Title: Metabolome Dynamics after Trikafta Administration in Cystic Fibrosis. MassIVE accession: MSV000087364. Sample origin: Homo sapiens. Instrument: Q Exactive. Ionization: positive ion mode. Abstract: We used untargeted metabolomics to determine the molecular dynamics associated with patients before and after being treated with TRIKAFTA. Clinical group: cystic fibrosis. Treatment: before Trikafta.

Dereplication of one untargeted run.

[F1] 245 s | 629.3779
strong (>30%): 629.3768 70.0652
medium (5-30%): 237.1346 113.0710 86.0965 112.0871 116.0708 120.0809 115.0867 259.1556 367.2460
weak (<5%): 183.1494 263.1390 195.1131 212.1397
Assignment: C31H49N8O6+; most likely C31H48N8O6 as [M+H]+. No structure assigned. Likely class: Polypeptides. (p = 1.00).
Peak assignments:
  70.0652: C4H8N+
  86.0965: C5H12N+
  112.0871: C5H10N3+
  113.0710: C5H9N2O+
  115.0867: C5H11N2O+
  116.0708: C5H10NO2+
  120.0809: C8H10N+
  237.1346: C11H17N4O2+
  259.1556: C14H19N4O+
  367.2460: C17H31N6O3+
  629.3768: precursor
Candidates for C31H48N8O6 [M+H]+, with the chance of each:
  CC(C)CC(N)C(=O)N1CCCC1C(=O)NC(CCCNC(=N)N)C(=O)NC(Cc1ccccc1)C(=O)N1CCCC1C(=O)O (in silico), p=9%
  CCC(C)C(N)C(=O)N1CCCC1C(=O)NC(CCCNC(=N)N)C(=O)NC(Cc1ccccc1)C(=O)N1CCCC1C(=O)O (in silico), p=4%
  not listed, p=87%

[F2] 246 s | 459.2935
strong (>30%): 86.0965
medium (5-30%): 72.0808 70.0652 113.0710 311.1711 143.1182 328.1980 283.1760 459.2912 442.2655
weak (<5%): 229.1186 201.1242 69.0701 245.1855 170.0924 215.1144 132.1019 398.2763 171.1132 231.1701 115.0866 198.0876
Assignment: C20H39N6O6+; most likely C20H38N6O6 as [M+H]+. No structure assigned. Likely class: Carboxylic acids and derivatives. (p = 0.93).
Peak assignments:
  69.0701: C5H9+
  70.0652: C4H8N+
  72.0808: C4H10N+
  86.0965: C5H12N+
  113.0710: C5H9N2O+
  143.1182: C7H15N2O+
  170.0924: C7H12N3O2+
  201.1242: C9H17N2O3+
  229.1186: C10H17N2O4+
  245.1855: C12H25N2O3+
  283.1760: C13H23N4O3+
  311.1711: C14H23N4O4+
  328.1980: C14H26N5O4+
  442.2655: C20H36N5O6+ (NH3 lost)
  459.2912: precursor

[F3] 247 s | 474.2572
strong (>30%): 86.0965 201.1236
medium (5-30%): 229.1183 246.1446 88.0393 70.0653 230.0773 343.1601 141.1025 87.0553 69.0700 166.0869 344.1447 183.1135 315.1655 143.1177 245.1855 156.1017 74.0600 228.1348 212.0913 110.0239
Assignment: C20H36N5O8+; most likely C20H35N5O8 as [M+H]+. No structure assigned. (p = 0.94).
Peak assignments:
  69.0700: C5H9+
  70.0653: C4H8N+
  74.0600: C3H8NO+
  86.0965: C5H12N+
  87.0553: C3H7N2O+
  88.0393: C3H6NO2+
  110.0239: C5H4NO2+
  141.1025: C7H13N2O+
  143.1177: C7H15N2O+
  156.1017: C8H14NO2+
  166.0869: C9H12NO2+
  183.1135: C9H15N2O2+
  201.1236: C9H17N2O3+
  212.0913: C10H14NO4+
  228.1348: C10H18N3O3+
  229.1183: C10H17N2O4+
  230.0773: C8H12N3O5+
  245.1855: C12H25N2O3+
  246.1446: C10H20N3O4+
  315.1655: C13H23N4O5+
  343.1601: C14H23N4O6+
  344.1447: C14H22N3O7+

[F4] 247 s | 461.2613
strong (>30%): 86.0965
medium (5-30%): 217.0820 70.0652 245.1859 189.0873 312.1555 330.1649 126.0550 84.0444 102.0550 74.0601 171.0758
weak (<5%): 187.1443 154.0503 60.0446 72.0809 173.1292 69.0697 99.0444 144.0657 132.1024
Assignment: C20H37N4O8+; most likely C20H36N4O8 as [M+H]+. No structure assigned. Likely class: Polypeptides. (p = 0.99).
Peak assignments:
  60.0446: C2H6NO+
  70.0652: C4H8N+
  72.0809: C4H10N+
  74.0601: C3H8NO+
  84.0444: C4H6NO+
  86.0965: C5H12N+
  102.0550: C4H8NO2+
  126.0550: C6H8NO2+
  154.0503: C7H8NO3+
  171.0758: C7H11N2O3+
  173.1292: C8H17N2O2+
  187.1443: C9H19N2O2+
  189.0873: C7H13N2O4+
  217.0820: C8H13N2O5+
  245.1859: C12H25N2O3+
  312.1555: C14H22N3O5+
  330.1649: C14H24N3O6+

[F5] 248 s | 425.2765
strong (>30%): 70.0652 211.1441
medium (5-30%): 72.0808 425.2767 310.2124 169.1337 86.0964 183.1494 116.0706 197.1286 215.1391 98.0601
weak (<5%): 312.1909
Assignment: C21H37N4O5+; most likely C21H36N4O5 as [M+H]+. No structure assigned. (p = 1.00).
Peak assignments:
  70.0652: C4H8N+
  72.0808: C4H10N+
  86.0964: C5H12N+
  98.0601: C5H8NO+
  116.0706: C5H10NO2+
  169.1337: C9H17N2O+
  183.1494: C10H19N2O+
  197.1286: C10H17N2O2+
  211.1441: C11H19N2O2+
  215.1391: C10H19N2O3+
  310.2124: C16H28N3O3+
  312.1909: C15H26N3O4+
  425.2767: precursor
Candidates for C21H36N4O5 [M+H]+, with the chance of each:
  CC(C)CC(N)C(=O)N1CCCC1C(=O)NC(C(=O)N1CCCC1C(=O)O)C(C)C (in silico), p=11%
  CCC(C)C(N)C(=O)N1CCCC1C(=O)NC(C(=O)N1CCCC1C(=O)O)C(C)C (in silico), p=3%
  not listed, p=86%

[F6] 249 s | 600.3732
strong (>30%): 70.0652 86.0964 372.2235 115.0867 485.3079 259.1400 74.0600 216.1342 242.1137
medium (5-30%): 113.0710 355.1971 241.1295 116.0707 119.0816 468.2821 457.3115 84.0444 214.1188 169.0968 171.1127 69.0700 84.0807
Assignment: C27H50N7O8+; most likely C27H49N7O8 as [M+H]+. No structure assigned. Likely class: Carboxylic acids and derivatives. (p = 0.99).
Peak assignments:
  69.0700: C5H9+
  70.0652: C4H8N+
  74.0600: C3H8NO+
  84.0444: C4H6NO+
  84.0807: C5H10N+
  86.0964: C5H12N+
  113.0710: C5H9N2O+
  115.0867: C5H11N2O+
  116.0707: C5H10NO2+
  119.0816: C4H11N2O2+
  169.0968: C8H13N2O2+
  171.1127: C8H15N2O2+
  214.1188: C9H16N3O3+
  216.1342: C9H18N3O3+
  241.1295: C10H17N4O3+
  242.1137: C10H16N3O4+
  259.1400: C10H19N4O4+
  355.1971: C16H27N4O5+
  372.2235: C16H30N5O5+
  468.2821: C22H38N5O6+
  485.3079: C22H41N6O6+

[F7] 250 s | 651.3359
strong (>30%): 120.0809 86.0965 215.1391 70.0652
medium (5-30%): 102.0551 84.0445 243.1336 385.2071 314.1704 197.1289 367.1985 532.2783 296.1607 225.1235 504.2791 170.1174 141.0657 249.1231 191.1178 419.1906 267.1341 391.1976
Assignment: C30H47N6O10+; most likely C30H46N6O10 as [M+H]+. No structure assigned. Likely class: Polypeptides. (p = 0.99).
Peak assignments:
  70.0652: C4H8N+
  84.0445: C4H6NO+
  86.0965: C5H12N+
  102.0551: C4H8NO2+
  120.0809: C8H10N+
  141.0657: C6H9N2O2+
  170.1174: C9H16NO2+
  191.1178: C11H15N2O+
  197.1289: C10H17N2O2+
  215.1391: C10H19N2O3+
  225.1235: C11H17N2O3+
  243.1336: C11H19N2O4+
  249.1231: C13H17N2O3+
  267.1341: C13H19N2O4+
  296.1607: C14H22N3O4+
  314.1704: C14H24N3O5+
  367.1985: C17H27N4O5+
Candidates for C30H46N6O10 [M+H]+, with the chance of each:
  CC(C)CC(NC(=O)C(N)CCC(=O)O)C(=O)NC(C)C(=O)NC(C)C(=O)NC(Cc1ccccc1)C(=O)NC(C(=O)O)C(C)O (in silico), p=12%
  not listed, p=88%

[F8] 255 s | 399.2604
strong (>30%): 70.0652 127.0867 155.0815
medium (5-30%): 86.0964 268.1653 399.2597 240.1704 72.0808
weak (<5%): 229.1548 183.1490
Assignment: C19H35N4O5+; most likely C19H34N4O5 as [M+H]+. No structure assigned. Likely class: Polypeptides. (p = 1.00).
Peak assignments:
  70.0652: C4H8N+
  72.0808: C4H10N+
  86.0964: C5H12N+
  127.0867: C6H11N2O+
  155.0815: C7H11N2O2+
  229.1548: C11H21N2O3+
  240.1704: C12H22N3O2+
  268.1653: C13H22N3O3+
  399.2597: precursor

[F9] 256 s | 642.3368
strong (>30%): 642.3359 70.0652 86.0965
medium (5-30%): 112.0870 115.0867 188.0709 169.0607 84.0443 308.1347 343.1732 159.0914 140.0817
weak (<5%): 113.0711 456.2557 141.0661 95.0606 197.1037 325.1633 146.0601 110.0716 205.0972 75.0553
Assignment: C30H44N9O7+; most likely C30H43N9O7 as [M+H]+. No structure assigned. Likely class: Polypeptides. (p = 0.98).
Peak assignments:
  70.0652: C4H8N+
  75.0553: C2H7N2O+
  84.0443: C4H6NO+
  86.0965: C5H12N+
  95.0606: C5H7N2+
  110.0716: C5H8N3+
  112.0870: C5H10N3+
  113.0711: C5H9N2O+
  115.0867: C5H11N2O+
  140.0817: C6H10N3O+
  141.0661: C6H9N2O2+
  146.0601: C9H8NO+
  159.0914: C10H11N2+
  169.0607: C7H9N2O3+
  188.0709: C11H10NO2+
  197.1037: C8H13N4O2+
  205.0972: C11H13N2O2+
  308.1347: C13H18N5O4+
  343.1732: C13H23N6O5+
  456.2557: C19H34N7O6+
  642.3359: precursor

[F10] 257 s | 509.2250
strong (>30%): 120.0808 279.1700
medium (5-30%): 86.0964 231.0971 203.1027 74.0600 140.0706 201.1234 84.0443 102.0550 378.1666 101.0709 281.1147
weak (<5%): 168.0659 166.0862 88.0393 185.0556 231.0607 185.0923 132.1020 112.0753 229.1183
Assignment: C23H33N4O9+; most likely C23H32N4O9 as [M+H]+. No structure assigned. (p = 0.91).
Peak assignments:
  74.0600: C3H8NO+
  84.0443: C4H6NO+
  86.0964: C5H12N+
  101.0709: C4H9N2O+
  102.0550: C4H8NO2+
  120.0808: C8H10N+
  140.0706: C7H10NO2+
  166.0862: C9H12NO2+
  168.0659: C8H10NO3+
  201.1234: C9H17N2O3+
  203.1027: C8H15N2O4+
  231.0971: C9H15N2O5+
  279.1700: C15H23N2O3+
  378.1666: C18H24N3O6+

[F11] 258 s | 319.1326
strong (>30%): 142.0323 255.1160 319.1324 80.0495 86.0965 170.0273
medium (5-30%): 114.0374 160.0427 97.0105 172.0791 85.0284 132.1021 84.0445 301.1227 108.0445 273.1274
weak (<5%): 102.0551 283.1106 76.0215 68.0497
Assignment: Level 4: C13H22N2O5S | [M+H]+.
Peak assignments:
  80.0495: C5H6N+
  84.0445: C4H6NO+
  85.0284: C4H5O2+
  86.0965: C5H12N+
  97.0105: C5H5S+
  102.0551: C4H8NO2+
  108.0445: C6H6NO+
  114.0374: C5H8NS+
  132.1021: C6H14NO2+
  142.0323: C6H8NOS+
  160.0427: C6H10NO2S+
  170.0273: C7H8NO2S+
  172.0791: C8H14NOS+
  255.1160: C12H19N2O2S+ (CH2O2 + H2O lost)
  273.1274: C12H21N2O3S+ (CH2O2 lost)
  283.1106: C13H19N2O3S+ (2 H2O lost)
  301.1227: C13H21N2O4S+ (H2O lost)
  319.1324: precursor

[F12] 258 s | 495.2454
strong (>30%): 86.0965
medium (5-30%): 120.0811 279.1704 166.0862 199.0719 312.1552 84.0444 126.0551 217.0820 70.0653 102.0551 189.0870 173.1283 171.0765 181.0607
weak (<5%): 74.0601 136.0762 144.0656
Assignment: C23H35N4O8+; most likely C23H34N4O8 as [M+H]+. No structure assigned. Likely class: Polypeptides. (p = 0.99).
Peak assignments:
  70.0653: C4H8N+
  84.0444: C4H6NO+
  86.0965: C5H12N+
  102.0551: C4H8NO2+
  120.0811: C8H10N+
  126.0551: C6H8NO2+
  166.0862: C9H12NO2+
  171.0765: C7H11N2O3+
  173.1283: C8H17N2O2+
  181.0607: C8H9N2O3+
  189.0870: C7H13N2O4+
  199.0719: C8H11N2O4+
  217.0820: C8H13N2O5+
  279.1704: C15H23N2O3+
  312.1552: C14H22N3O5+
Candidates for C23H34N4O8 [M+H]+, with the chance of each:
  CC(C)CC(NC(=O)C(CO)NC(=O)C(N)CCC(=O)O)C(=O)NC(Cc1ccccc1)C(=O)O (in silico), p=20%
  not listed, p=80%

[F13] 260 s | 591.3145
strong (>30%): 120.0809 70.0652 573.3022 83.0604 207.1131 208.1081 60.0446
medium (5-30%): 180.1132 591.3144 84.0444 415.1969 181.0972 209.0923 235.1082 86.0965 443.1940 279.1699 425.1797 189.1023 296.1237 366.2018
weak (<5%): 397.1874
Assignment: C28H43N6O8+; most likely C28H42N6O8 as [M+H]+. No structure assigned. Likely class: Polypeptides. (p = 1.00).
Peak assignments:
  60.0446: C2H6NO+
  70.0652: C4H8N+
  83.0604: C4H7N2+
  84.0444: C4H6NO+
  86.0965: C5H12N+
  120.0809: C8H10N+
  180.1132: C9H14N3O+
  181.0972: C9H13N2O2+
  189.1023: C11H13N2O+
  207.1131: C11H15N2O2+
  208.1081: C10H14N3O2+
  209.0923: C10H13N2O3+
  235.1082: C12H15N2O3+
  279.1699: C15H23N2O3+
  296.1237: C13H18N3O5+
  366.2018: C18H28N3O5+
  415.1969: C21H27N4O5+
  443.1940: C22H27N4O6+
  573.3022: C28H41N6O7+ (H2O lost)
  591.3144: precursor
Candidates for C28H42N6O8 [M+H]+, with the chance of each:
  CC(C)CC(NC(=O)C(Cc1ccccc1)NC(=O)C(CO)NC(=O)C1CCCN1C(=O)C(N)CCC(N)=O)C(=O)O (in silico), p=15%
  CCC(C)C(NC(=O)C(Cc1ccccc1)NC(=O)C(CO)NC(=O)C1CCCN1C(=O)C(N)CCC(N)=O)C(=O)O (in silico), p=3%
  not listed, p=82%

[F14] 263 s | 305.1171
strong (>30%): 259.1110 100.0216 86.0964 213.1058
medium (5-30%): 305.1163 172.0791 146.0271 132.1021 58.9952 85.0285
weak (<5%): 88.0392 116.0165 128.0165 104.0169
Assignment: C12H21N2O5S+; most likely C12H20N2O5S as [M+H]+. No structure assigned. Likely class: Carboxylic acids and derivatives. (p = 1.00).
Peak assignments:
  58.9952: C2H3S+
  85.0285: C4H5O2+
  86.0964: C5H12N+
  100.0216: C4H6NS+
  132.1021: C6H14NO2+
  146.0271: C5H8NO2S+
  172.0791: C8H14NOS+
  213.1058: C10H17N2OS+ (C2H4O4 lost)
  259.1110: C11H19N2O3S+ (CH2O2 lost)
  305.1163: precursor
Candidates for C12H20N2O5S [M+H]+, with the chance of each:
  CCC(C)C(NC(=O)C1CSCC(C(=O)O)N1)C(=O)O (in silico), p=5%
  CCC(C)C(NC(=O)C1CSC(C)(C(=O)O)N1)C(=O)O (in silico), p=4%
  CCC(C)C(NC(=O)C1(C)NC(C(=O)O)CS1)C(=O)O (in silico), p=3%
  not listed, p=88%

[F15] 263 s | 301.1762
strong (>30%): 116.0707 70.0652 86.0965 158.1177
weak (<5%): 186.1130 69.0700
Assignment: C14H25N2O5+; most likely C14H24N2O5 as [M+H]+. No structure assigned. Likely class: Carboxylic acids and derivatives. (p = 1.00).
Peak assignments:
  70.0652: C4H8N+
  86.0965: C5H12N+
  116.0707: C5H10NO2+
  158.1177: C8H16NO2+
  186.1130: C9H16NO3+
Candidates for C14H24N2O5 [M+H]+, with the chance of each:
  CCC(C)C(NC(=O)C(C)O)C(=O)N1CCCC1C(=O)O (in silico), p=14%
  not listed, p=86%

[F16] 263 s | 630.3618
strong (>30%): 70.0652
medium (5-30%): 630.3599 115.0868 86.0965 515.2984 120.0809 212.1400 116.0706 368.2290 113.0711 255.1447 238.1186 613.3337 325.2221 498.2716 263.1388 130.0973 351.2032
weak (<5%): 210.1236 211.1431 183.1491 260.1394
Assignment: C31H48N7O7+; most likely C31H47N7O7 as [M+H]+. No structure assigned. Likely class: Polypeptides. (p = 0.98).
Peak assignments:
  70.0652: C4H8N+
  86.0965: C5H12N+
  113.0711: C5H9N2O+
  115.0868: C5H11N2O+
  116.0706: C5H10NO2+
  120.0809: C8H10N+
  130.0973: C5H12N3O+
  183.1491: C10H19N2O+
  210.1236: C10H16N3O2+
  212.1400: C10H18N3O2+
  238.1186: C11H16N3O3+
  263.1388: C14H19N2O3+
  325.2221: C15H33O7+
  351.2032: C17H27N4O4+
  368.2290: C17H30N5O4+
  498.2716: C26H36N5O5+
  515.2984: C26H39N6O5+
  613.3337: C31H45N6O7+ (NH3 lost)
  630.3599: precursor

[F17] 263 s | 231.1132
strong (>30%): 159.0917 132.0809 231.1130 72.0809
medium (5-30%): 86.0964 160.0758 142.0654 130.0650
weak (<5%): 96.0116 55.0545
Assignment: Composition C13H15N2O2+; not identified further. Likely class: Indoles and derivatives. (p = 0.99).
Peak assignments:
  55.0545: C4H7+
  72.0809: C4H10N+
  130.0650: C9H8N+
  132.0809: C9H10N+ (C4H5NO2 lost)
  142.0654: C10H8N+ (C3H7NO2 lost)
  159.0917: C10H11N2+ (C3H4O2 lost)
  160.0758: C10H10NO+ (C3H5NO lost)
  231.1130: precursor

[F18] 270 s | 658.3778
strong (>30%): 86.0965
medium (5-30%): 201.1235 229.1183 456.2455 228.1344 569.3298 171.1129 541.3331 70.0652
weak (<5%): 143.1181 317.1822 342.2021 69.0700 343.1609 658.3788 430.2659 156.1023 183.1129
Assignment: C29H52N7O10+; most likely C29H51N7O10 as [M+H]+. No structure assigned. Likely class: Carboxylic acids and derivatives. (p = 0.99).
Peak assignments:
  70.0652: C4H8N+
  86.0965: C5H12N+
  143.1181: C7H15N2O+
  171.1129: C8H15N2O2+
  201.1235: C9H17N2O3+
  228.1344: C10H18N3O3+
  229.1183: C10H17N2O4+
  317.1822: C13H25N4O5+
  342.2021: C16H28N3O5+
  456.2455: C20H34N5O7+
  541.3331: C25H45N6O7+
  569.3298: C26H45N6O8+ (C3H7NO2 lost)
  658.3788: precursor

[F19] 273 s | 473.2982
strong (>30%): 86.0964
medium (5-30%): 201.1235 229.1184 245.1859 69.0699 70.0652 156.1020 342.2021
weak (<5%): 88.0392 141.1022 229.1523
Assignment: C22H41N4O7+; most likely C22H40N4O7 as [M+H]+. No structure assigned. Likely class: Polypeptides. (p = 0.99).
Peak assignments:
  69.0699: C5H9+
  70.0652: C4H8N+
  86.0964: C5H12N+
  88.0392: C3H6NO2+
  141.1022: C7H13N2O+
  156.1020: C8H14NO2+
  201.1235: C9H17N2O3+
  229.1184: C10H17N2O4+
  245.1859: C12H25N2O3+
  342.2021: C16H28N3O5+

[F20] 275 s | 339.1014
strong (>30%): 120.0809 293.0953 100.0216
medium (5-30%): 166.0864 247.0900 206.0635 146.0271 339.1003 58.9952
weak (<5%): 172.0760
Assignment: C15H19N2O5S+; most likely C15H18N2O5S as [M+H]+. No structure assigned. Likely class: Carboxylic acids and derivatives. (p = 0.98).
Peak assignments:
  58.9952: C2H3S+
  100.0216: C4H6NS+
  120.0809: C8H10N+
  146.0271: C5H8NO2S+
  166.0864: C9H12NO2+
  172.0760: C11H10NO+
  206.0635: C11H12NOS+
  247.0900: C13H15N2OS+ (C2H4O4 lost)
  293.0953: C14H17N2O3S+ (CH2O2 lost)
  339.1003: precursor
Candidates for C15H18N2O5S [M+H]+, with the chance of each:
  CC1(C(=O)O)NC(C(=O)NC(Cc2ccccc2)C(=O)O)CS1 (in silico), p=18%
  CC1(C(=O)NC(Cc2ccccc2)C(=O)O)NC(C(=O)O)CS1 (in silico), p=3%
  not listed, p=79%
